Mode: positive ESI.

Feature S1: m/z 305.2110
M (10-50%): 213.128, 287.203 [C19H27O2+ (loss of H2O)], 251.180 [C19H23+ (loss of 3 H2O)], 305.211 [precursor], 209.133 [C16H17+ (loss of C3H12O3)], 227.145, 245.190 [C17H25O+ (loss of C2H4O2)], 109.101 [C8H13+], 95.086 [C7H11+], 143.086 [C11H11+], 71.050 [C4H7O+], 145.101 [C11H13+], 245.155 [C16H21O2+ (loss of C3H8O)], 157.102 [C12H13+], 201.128 [C14H17O+], 199.147 [C15H19+], 107.085 [C8H11+], 119.086 [C9H11+], 171.117 [C13H15+], 81.070 [C6H9+], 159.117 [C12H15+], 133.065 [C9H9O+], 121.101, 109.065 [C7H9O+], 286.181, 93.070 [C7H9+], 225.164 [C17H21+ (loss of C2H8O3)], 131.086 [C10H11+], 67.055 [C5H7+], 183.117, 185.133 [C14H17+], 149.096 [C10H13O+], 69.070 [C5H9+] | S (50-100%): 85.065 [C5H9O+], 227.180 [C17H23+ (loss of C2H6O3)], 269.190 [C19H25O+ (loss of 2 H2O)]
-> C19H29O3+; most likely C19H28O3 as [M+H]+. No structure assigned. Estimated probability 0.77. It comes off at 242 s.

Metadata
Organism: Homo sapiens
Acquired on: Q Exactive
Clinical group: healthy
Extract: ethanol-water (9:1)
Material: vagina
Method: C18 positive ESI, Q Exactive
Project: Amerindians UrbanizationGradient
